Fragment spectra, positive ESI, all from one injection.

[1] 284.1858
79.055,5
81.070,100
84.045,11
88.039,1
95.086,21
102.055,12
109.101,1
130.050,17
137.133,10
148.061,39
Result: [M]+, C15H26NO4, CC(C)=CCCC(C)=CC[NH2+]C(CCC(=O)O)C(=O)O, N-geranyl-L-glutamic acid [level 2]. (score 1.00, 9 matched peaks). Retention 6.0 min.
Assigned peaks: m/z 79.055 C6H7+; m/z 81.070 C6H9+; m/z 84.045 C4H6NO+; m/z 95.086 C7H11+; m/z 102.055 C4H8NO2+; m/z 109.101 C8H13+; m/z 137.133 C10H17+; m/z 148.061 C5H10NO4+

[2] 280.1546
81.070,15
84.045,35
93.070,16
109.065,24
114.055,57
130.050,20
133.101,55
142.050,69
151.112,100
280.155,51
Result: Ion formula C15H22NO4+; adduct and structure open. Retention 6.0 min.
Assigned peaks: m/z 81.070 C6H9+; m/z 84.045 C4H6NO+; m/z 93.070 C7H9+; m/z 109.065 C7H9O+; m/z 114.055 C5H8NO2+; m/z 133.101 C10H13+; m/z 151.112 C10H15O+; m/z 280.155 C15H22NO4+ precursor

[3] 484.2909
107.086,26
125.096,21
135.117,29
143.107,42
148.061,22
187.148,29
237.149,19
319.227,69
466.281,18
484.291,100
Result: Ion formula C25H42NO8+; adduct and structure open. Retention 6.0 min.
Assigned peaks: m/z 107.086 C8H11+; m/z 125.096 C8H13O+; m/z 135.117 C10H15+; m/z 143.107 C8H15O2+; m/z 148.061 C5H10NO4+; m/z 187.148 C14H19+; m/z 237.149 C14H21O3+; m/z 319.227 C20H31O3+; m/z 466.281 C25H40NO7+ loss of H2O; m/z 484.291 C25H42NO8+ precursor

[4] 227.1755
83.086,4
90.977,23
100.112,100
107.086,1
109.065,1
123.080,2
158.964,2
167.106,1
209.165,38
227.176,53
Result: Ion formula C12H23N2O2+; adduct and structure open. Retention 6.0 min.
Assigned peaks: m/z 100.112 C6H14N+; m/z 209.165 C12H21N2O+ loss of H2O; m/z 227.176 C12H23N2O2+ precursor

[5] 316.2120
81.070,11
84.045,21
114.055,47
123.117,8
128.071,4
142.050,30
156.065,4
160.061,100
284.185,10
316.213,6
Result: Likely formula C16H29NO5 ([M+H]+, ion C16H30NO5+). Likely class: Carboxylic acids and derivatives. Retention 6.0 min.
Assigned peaks: m/z 81.070 C6H9+; m/z 84.045 C4H6NO+; m/z 114.055 C5H8NO2+; m/z 123.117 C9H15+; m/z 128.071 C6H10NO2+; m/z 156.065 C7H10NO3+; m/z 160.061 C6H10NO4+; m/z 284.185 C15H26NO4+ loss of CH4O; m/z 316.213 C16H30NO5+ precursor

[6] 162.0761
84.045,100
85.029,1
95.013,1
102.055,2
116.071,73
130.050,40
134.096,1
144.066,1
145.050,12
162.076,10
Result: Putatively Glutamic acid gamma methyl ester (C6H11NO4, [M+H]+): COC(=O)CCC(N)C(=O)O Isomers are not excluded. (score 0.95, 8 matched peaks). Retention 6.0 min.
Assigned peaks: m/z 84.045 C4H6NO+ loss of C2H6O3; m/z 85.029 C4H5O2+ loss of C2H7NO2; m/z 95.013 C5H3O2+ loss of CH9NO2; m/z 102.055 C4H8NO2+ loss of C2H4O2; m/z 116.071 C5H10NO2+ loss of CH2O2; m/z 144.066 C6H10NO3+ loss of H2O; m/z 145.050 C6H9O4+ loss of NH3; m/z 162.076 C6H12NO4+ precursor

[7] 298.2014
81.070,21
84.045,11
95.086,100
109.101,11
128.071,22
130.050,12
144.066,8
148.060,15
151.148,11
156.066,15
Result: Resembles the [M+H]+ spectrum of N-geranyl-L-glutamic acid (CC(C)=CCCC(C)=CCNC(CCC(=O)O)C(=O)O, m/z 284.1856); the precursor differs by +CH2. So [M+H]+ of C16H27NO4. Most simply one more CH2 (methylated form or homolog), position undetermined. The formula is firmer than the structure. Retention 5.9 min.
Assigned peaks: m/z 81.070 C6H9+; m/z 84.045 C4H6NO+; m/z 95.086 C7H11+; m/z 109.101 C8H13+; m/z 128.071 C6H10NO2+; m/z 144.066 C6H10NO3+; m/z 148.060 C5H10NO4+; m/z 151.148 C11H19+; m/z 156.066 C7H10NO3+

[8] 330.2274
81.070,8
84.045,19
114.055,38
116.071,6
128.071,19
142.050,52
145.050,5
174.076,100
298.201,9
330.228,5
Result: Likely formula C17H31NO5 ([M+H]+, ion C17H32NO5+). Retention 6.1 min.
Assigned peaks: m/z 81.070 C6H9+; m/z 84.045 C4H6NO+; m/z 114.055 C5H8NO2+; m/z 116.071 C5H10NO2+; m/z 128.071 C6H10NO2+; m/z 145.050 C6H9O4+; m/z 174.076 C7H12NO4+; m/z 298.201 C16H28NO4+ loss of CH4O; m/z 330.228 C17H32NO5+ precursor

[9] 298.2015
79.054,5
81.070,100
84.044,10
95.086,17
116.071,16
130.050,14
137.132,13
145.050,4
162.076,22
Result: Likely formula C16H27NO4 ([M+H]+, ion C16H28NO4+). Retention 6.0 min.
Possible structures for C16H27NO4 [M+H]+ (probability): COC(=O)CCC(NCC=C(C)CCC=C(C)C)C(=O)O (in silico): 0.16; other: 0.84
Assigned peaks: m/z 79.054 C6H7+; m/z 81.070 C6H9+; m/z 84.044 C4H6NO+; m/z 95.086 C7H11+; m/z 116.071 C5H10NO2+; m/z 137.132 C10H17+; m/z 162.076 C6H12NO4+

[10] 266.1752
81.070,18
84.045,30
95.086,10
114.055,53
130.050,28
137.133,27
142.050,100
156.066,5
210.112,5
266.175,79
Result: Ion formula C15H24NO3+; adduct and structure open. Retention 6.0 min.
Assigned peaks: m/z 81.070 C6H9+; m/z 84.045 C4H6NO+; m/z 95.086 C7H11+; m/z 114.055 C5H8NO2+; m/z 137.133 C10H17+; m/z 156.066 C7H10NO3+; m/z 210.112 C11H16NO3+ loss of C4H8; m/z 266.175 C15H24NO3+ precursor

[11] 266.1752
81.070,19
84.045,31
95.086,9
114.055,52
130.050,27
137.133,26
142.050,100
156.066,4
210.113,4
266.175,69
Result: Ion formula C15H24NO3+; adduct and structure open. Retention 5.9 min.
Assigned peaks: m/z 81.070 C6H9+; m/z 84.045 C4H6NO+; m/z 95.086 C7H11+; m/z 114.055 C5H8NO2+; m/z 137.133 C10H17+; m/z 156.066 C7H10NO3+; m/z 210.113 C11H16NO3+ loss of C4H8; m/z 266.175 C15H24NO3+ precursor

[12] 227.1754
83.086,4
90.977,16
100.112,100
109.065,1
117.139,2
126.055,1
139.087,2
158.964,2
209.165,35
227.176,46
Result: Ion formula C12H23N2O2+; adduct and structure open. Retention 6.1 min.
Assigned peaks: m/z 100.112 C6H14N+; m/z 209.165 C12H21N2O+ loss of H2O; m/z 227.176 C12H23N2O2+ precursor

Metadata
Mass spectrometer: Q Exactive
Run details: material: L-NGG; method: Q Exactive LC-MS; run type: standard
Title: 220420 PlumesBlooms EnvMetabOrbi
Keywords: Ocean
